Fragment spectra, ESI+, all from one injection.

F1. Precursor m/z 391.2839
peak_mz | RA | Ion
133.0998 | 18.3 | 
145.1010 | 69.4 | C11H13+
147.1167 | 50.3 | C11H15+
149.1317 | 29.5 | C11H17+
157.1019 | 13.4 | 
159.1160 | 21.1 | C12H15+
161.1314 | 18.8 | C12H17+
185.1316 | 22.1 | C14H17+
199.1475 | 33.6 | C15H19+ (C9H20O4 lost)
201.1636 | 25.9 | C15H21+ (C9H18O4 lost)
213.1628 | 37.8 | C16H21+ (C8H18O4 lost)
215.1792 | 26.9 | C16H23+ (C8H16O4 lost)
309.2572 | 100.0 | C23H33+ (CH6O4 lost)
310.2615 | 15.7 | 
319.2422 | 14.5 | C24H31+ (H8O4 lost)
325.2520 | 43.6 | 
337.2512 | 21.5 | C24H33O+ (3 H2O lost)
355.2630 | 46.3 | C24H35O2+ (2 H2O lost)
-> [M+H]+ of 12-Ketolithocholic acid (C24H38O4); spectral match. CC(CCC(=O)O)C1CCC2C3CCC4CC(O)CCC4(C)C3CC(=O)C12C. RT 8.0 min.

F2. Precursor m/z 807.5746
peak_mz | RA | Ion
357.2792 | 10.6 | C24H37O2+
358.2816 | 3.6 | 
415.2825 | 100.0 | 
416.2856 | 23.9 | 
417.2883 | 3.4 | 
433.2924 | 10.6 | 
-> Ion formula C48H80NaO8+; adduct and structure open. RT 8.4 min.

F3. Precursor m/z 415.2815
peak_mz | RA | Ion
133.0997 | 8.0 | 
135.1159 | 15.9 | C10H15+
147.1167 | 8.0 | C11H15+
149.1317 | 10.1 | C11H17+
161.1314 | 17.4 | C12H17+
175.1481 | 8.6 | C13H19+
187.1490 | 8.5 | 
195.1383 | 11.4 | C12H19O2+
201.1620 | 7.5 | 
215.1789 | 14.1 | C16H23+
221.1512 | 9.3 | C12H22NaO2+ (C12H18O2 lost)
247.1681 | 7.0 | C16H23O2+ (C8H17NaO2 lost)
261.1846 | 7.1 | C17H25O2+ (C7H15NaO2 lost)
275.2005 | 8.1 | C18H27O2+ (C6H13NaO2 lost)
357.2767 | 46.1 | 
358.2828 | 13.3 | 
413.2639 | 26.7 | 
415.2815 | 100.0 | C24H40NaO4+ (precursor)
-> Ion formula C24H40NaO4+; adduct and structure open. Class: Steroids and steroid derivatives. Possibly formed in the source. RT 8.4 min.

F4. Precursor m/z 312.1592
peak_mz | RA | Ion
103.0525 | 6.4 | 
112.0753 | 3.6 | 
115.0547 | 6.0 | C9H7+ (C10H15NO3 lost)
131.0487 | 15.5 | C9H7O+ (C10H15NO2 lost)
138.0910 | 4.9 | C8H12NO+ (C11H10O2 lost)
141.0696 | 78.1 | C11H9+ (C8H13NO3 lost)
142.0724 | 16.7 | 
151.0984 | 4.1 | 
159.0445 | 3.7 | 
161.0599 | 5.3 | C10H9O2+ (C9H13NO lost)
164.1066 | 3.9 | 
169.0645 | 100.0 | C12H9O+ (C7H13NO2 lost)
170.0681 | 20.4 | 
197.0590 | 32.0 | C13H9O2+ (C6H13NO lost)
199.0750 | 37.5 | C13H11O2+ (C6H11NO lost)
200.0779 | 9.2 | 
227.0699 | 42.6 | C14H11O3+ (C5H11N lost)
228.0740 | 6.0 | 
-> Ion formula C19H22NO3+; adduct and structure open. RT 8.4 min.

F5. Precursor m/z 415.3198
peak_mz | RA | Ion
121.1003 | 34.7 | C9H13+
133.1020 | 32.3 | 
135.1159 | 34.6 | C10H15+
145.1001 | 46.5 | C11H13+
147.1143 | 33.3 | 
149.1332 | 30.5 | 
159.1160 | 37.2 | C12H15+
175.1463 | 31.4 | 
187.1483 | 38.2 | C14H19+
203.1777 | 31.9 | 
213.1621 | 51.3 | 
227.1783 | 33.6 | C17H23+ (C10H20O3 lost)
255.2108 | 68.5 | C19H27+ (C8H16O3 lost)
289.2145 | 36.8 | C19H29O2+ (C8H14O lost)
341.2802 | 30.2 | 
376.3207 | 87.9 | 
397.3107 | 100.0 | C27H41O2+ (H2O lost)
398.3147 | 27.3 | 
-> Ion formula C27H43O3+; adduct and structure open. RT 8.6 min.

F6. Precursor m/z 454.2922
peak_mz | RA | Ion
95.0864 | 5.6 | 
98.9840 | 11.4 | H4O4P+
105.0705 | 7.0 | C8H9+
109.1002 | 8.6 | C8H13+
137.0594 | 9.4 | C8H9O2+
149.0955 | 11.5 | C10H13O+
155.0097 | 9.2 | C3H8O5P+
173.1296 | 7.2 | 
185.1290 | 7.8 | 
189.1670 | 7.3 | 
191.1472 | 5.9 | 
229.1588 | 5.7 | C16H21O+
239.2359 | 8.6 | C16H31O+
240.2374 | 6.0 | 
282.2784 | 23.4 | C18H36NO+ (C3H9O6P lost)
313.2724 | 100.0 | C19H37O3+ (C2H8NO4P lost)
314.2733 | 31.7 | 
452.4200 | 15.0 | 
-> Lipid: LPE 16:0 (C21H44NO7P, [M+H]+). RT 9.0 min.

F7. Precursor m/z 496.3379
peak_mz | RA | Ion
104.1069 | 20.6 | C5H14NO+
121.1019 | 10.3 | C9H13+
125.0000 | 8.1 | C2H6O4P+
135.1151 | 7.1 | 
151.1055 | 7.8 | 
154.1228 | 9.5 | C9H16NO+
161.1332 | 6.4 | 
165.0899 | 10.2 | C10H13O2+
177.9716 | 6.3 | 
180.0966 | 6.9 | 
184.0722 | 100.0 | C5H15NO4P+
185.0769 | 6.1 | 
188.0954 | 7.1 | 
221.1550 | 5.9 | 
245.1941 | 8.3 | 
258.1238 | 9.6 | 
313.2753 | 11.5 | C22H35N+•
481.3564 | 6.0 | 
-> lysophosphatidylcholine; LPC 16:0; C24H50NO7P; [M+H]+. RT 9.2 min.

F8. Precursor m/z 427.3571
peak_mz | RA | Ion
105.0697 | 28.0 | C8H9+
111.0798 | 100.0 | C7H11O+
119.0854 | 26.4 | C9H11+
133.1006 | 31.5 | C10H13+
145.1004 | 22.0 | C11H13+
147.1167 | 35.6 | C11H15+
149.1327 | 29.2 | C11H17+
159.1167 | 23.8 | C12H15+
161.1322 | 83.6 | C12H17+
163.1472 | 25.7 | C12H19+
173.1316 | 25.4 | C13H17+
175.1476 | 77.8 | C13H19+
177.1633 | 50.9 | C13H21+
189.1630 | 42.9 | C14H21+
201.1643 | 42.7 | C15H21+
219.1730 | 41.5 | C15H23O+
369.3142 | 21.6 | C26H41O+ (C3H6O lost)
409.3470 | 22.3 | C29H45O+ (H2O lost)
-> Ion formula C29H47O2+; adduct and structure open. RT 9.4 min.

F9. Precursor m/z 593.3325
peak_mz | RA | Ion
142.9382 | 3.3 | 
180.1024 | 48.4 | C10H14NO2+
181.1037 | 6.9 | 
273.1578 | 4.3 | 
299.1390 | 11.8 | C17H19N2O3+
301.1544 | 100.0 | C17H21N2O3+
302.1573 | 28.1 | 
303.1573 | 3.1 | 
534.2616 | 13.2 | 
-> Ion C33H45N4O6+, likely [M+H]+ of C33H44N4O6; structure open. RT 9.6 min.
Structure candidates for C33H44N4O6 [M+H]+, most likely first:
Urobilinogen, CCC1=C(C)C(Cc2[nH]c(Cc3[nH]c(CC4NC(=O)C(C)=C4CC)c(C)c3CCC(=O)O)c(CCC(=O)O)c2C)NC1=O (45%)
not listed (55%)

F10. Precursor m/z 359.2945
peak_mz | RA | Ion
95.0858 | 26.5 | C7H11+
107.0847 | 53.2 | C8H11+
109.1004 | 50.1 | C8H13+
121.1017 | 58.7 | C9H13+
133.1003 | 44.7 | C10H13+
135.1165 | 100.0 | C10H15+
147.1162 | 38.1 | C11H15+
149.1319 | 92.1 | C11H17+
159.1178 | 29.2 | 
161.1316 | 34.0 | C12H17+ (C12H22O2 lost)
163.1477 | 69.9 | C12H19+ (C12H20O2 lost)
175.1471 | 29.7 | C13H19+ (C11H20O2 lost)
177.1636 | 28.1 | C13H21+ (C11H18O2 lost)
181.1216 | 27.0 | C11H17O2+ (C13H22 lost)
189.1642 | 27.0 | C14H21+ (C10H18O2 lost)
203.1783 | 27.3 | C15H23+ (C9H16O2 lost)
249.1830 | 35.2 | 
359.2945 | 38.2 | C24H39O2+ (precursor)
-> Level 2: Lithocholic acid | C24H40O3 | [M+H-H2O]+ | CC(CCC(=O)O)C1CCC2C3CCC4CC(O)CCC4(C)C3CCC12C. RT 9.7 min.

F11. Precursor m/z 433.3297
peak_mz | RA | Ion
113.0597 | 4.5 | C6H9O2+
135.1166 | 5.3 | C10H15+
145.1004 | 11.5 | C11H13+
147.1177 | 10.4 | 
159.1172 | 7.2 | C12H15+
161.1321 | 58.0 | C12H17+
162.1357 | 12.3 | 
163.1114 | 7.0 | C11H15O+
177.0903 | 5.1 | C11H13O2+
253.1909 | 5.7 | 
255.2102 | 33.9 | C19H27+ (C8H18O4 lost)
256.2131 | 9.0 | 
273.2204 | 100.0 | C19H29O+ (C8H16O3 lost)
274.2244 | 26.0 | 
357.2789 | 6.3 | C24H37O2+ (C3H8O2 lost)
395.2734 | 5.8 | 
415.3188 | 14.1 | C27H43O3+ (H2O lost)
433.3297 | 6.4 | C27H45O4+ (precursor)
-> Ion C27H45O4+, likely [M+H]+ of C27H44O4; structure open. RT 9.7 min.

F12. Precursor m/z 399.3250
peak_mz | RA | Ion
107.0855 | 83.2 | C8H11+
109.1008 | 45.0 | C8H13+
119.0855 | 44.1 | C9H11+
121.1009 | 63.2 | C9H13+
135.1173 | 93.8 | C10H15+
147.1156 | 56.3 | C11H15+
149.1322 | 84.5 | C11H17+
161.1307 | 68.8 | 
163.1485 | 64.5 | C12H19+
177.1629 | 46.9 | C13H21+
187.1478 | 44.0 | C14H19+
201.1620 | 49.9 | 
213.1640 | 78.0 | C16H21+ (C11H22O2 lost)
215.1780 | 55.5 | C16H23+ (C11H20O2 lost)
249.1841 | 41.8 | C16H25O2+ (C11H18 lost)
323.2737 | 100.0 | C24H35+ (C3H8O2 lost)
341.2835 | 46.6 | C24H37O+ (C3H6O lost)
359.2952 | 72.3 | 
-> Ion formula C27H43O2+; adduct and structure open. RT 9.8 min.

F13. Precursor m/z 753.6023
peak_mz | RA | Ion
135.1170 | 8.9 | C10H15+
149.1322 | 10.3 | C11H17+
163.1481 | 11.1 | C12H19+
177.1636 | 6.9 | C13H21+
181.1207 | 5.0 | 
191.1787 | 4.5 | C14H23+
195.1376 | 11.1 | C12H19O2+
209.1535 | 6.7 | C13H21O2+
223.1696 | 4.9 | C14H23O2+
245.2254 | 5.0 | C18H29+
249.1847 | 10.3 | C16H25O2+
263.2004 | 9.2 | C17H27O2+
323.2727 | 13.6 | C24H35+
341.2840 | 18.4 | C24H37O+
342.2874 | 4.8 | 
359.2944 | 100.0 | C24H39O2+
360.2976 | 26.2 | 
361.3011 | 4.5 | 
-> Ion formula C48H81O6+; adduct and structure open. RT 9.9 min.

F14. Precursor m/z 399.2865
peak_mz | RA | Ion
95.0852 | 36.1 | C7H11+
107.0849 | 42.3 | C8H11+
109.1013 | 51.0 | C8H13+
121.1013 | 35.4 | C9H13+
133.1002 | 32.8 | C10H13+
135.1167 | 80.4 | C10H15+
147.1158 | 43.0 | C11H15+
149.1315 | 100.0 | C11H17+
161.1321 | 28.9 | C12H17+
163.1479 | 46.4 | C12H19+
187.1477 | 38.7 | C14H19+
195.1373 | 28.0 | C12H19O2+
213.1642 | 28.1 | C16H21+ (C8H19NaO3 lost)
263.2006 | 28.4 | C17H27O2+ (C7H13NaO lost)
323.2748 | 76.2 | 
341.2838 | 32.5 | C24H37O+ (H3NaO2 lost)
359.2939 | 64.7 | C24H39O2+ (HNaO lost)
360.2961 | 32.4 | 
-> Putatively Lithocholic acid (C24H40O3, [M+Na]+): CC(CCC(=O)O)C1CCC2C3CCC4CC(O)CCC4(C)C3CCC12C. RT 10.0 min.

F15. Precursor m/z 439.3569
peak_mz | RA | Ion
95.0851 | 44.5 | C7H11+
119.0853 | 44.1 | C9H11+
123.1165 | 26.8 | C9H15+
133.1001 | 30.0 | C10H13+
140.0682 | 35.1 | 
145.1003 | 75.0 | C11H13+
147.1158 | 42.8 | C11H15+
149.1325 | 40.1 | C11H17+
159.1155 | 51.5 | C12H15+
161.1310 | 53.9 | 
173.1344 | 61.1 | 
175.1486 | 32.2 | C13H19+
187.1474 | 100.0 | C14H19+
189.1616 | 43.4 | 
195.1386 | 27.9 | 
201.1627 | 57.9 | C15H21+
249.1838 | 29.3 | C16H25O2+ (C14H22 lost)
439.3566 | 70.5 | C30H47O2+ (precursor)
-> Ion formula C30H47O2+; adduct and structure open. RT 10.1 min.

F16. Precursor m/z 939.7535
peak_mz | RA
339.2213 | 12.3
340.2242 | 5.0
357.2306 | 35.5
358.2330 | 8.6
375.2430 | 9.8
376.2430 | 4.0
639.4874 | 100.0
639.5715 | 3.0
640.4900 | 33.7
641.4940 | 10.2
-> Unknown. RT 10.3 min.

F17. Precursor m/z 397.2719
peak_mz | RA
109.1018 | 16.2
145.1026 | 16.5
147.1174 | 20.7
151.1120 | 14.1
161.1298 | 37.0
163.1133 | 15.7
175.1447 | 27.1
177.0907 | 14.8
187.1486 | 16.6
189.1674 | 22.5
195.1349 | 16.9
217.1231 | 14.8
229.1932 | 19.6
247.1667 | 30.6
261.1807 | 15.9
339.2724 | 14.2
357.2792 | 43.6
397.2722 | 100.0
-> No confident match or formula. RT 10.7 min.

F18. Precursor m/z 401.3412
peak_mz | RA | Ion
109.0648 | 3.7 | 
137.0596 | 100.0 | C8H9O2+
138.0634 | 7.9 | 
151.0748 | 5.8 | C9H11O2+
163.0749 | 12.4 | C10H11O2+
177.0909 | 32.8 | C11H13O2+
191.1070 | 9.4 | C12H15O2+
-> Ion formula C27H45O2+; adduct and structure open. RT 12.3 min.
Structure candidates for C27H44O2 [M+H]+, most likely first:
CC(=CCCC1(C)CCc2cc(O)cc(C)c2O1)CCCC(C)CCCC(C)C (30%)
not listed (70%)

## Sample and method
Organisms in the study include: Homo sapiens, Rattus norvegicus
MS platform: maXis
Preparation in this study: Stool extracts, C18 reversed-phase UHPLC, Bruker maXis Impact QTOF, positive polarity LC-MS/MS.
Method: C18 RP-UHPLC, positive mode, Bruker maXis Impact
Material: stool
Project: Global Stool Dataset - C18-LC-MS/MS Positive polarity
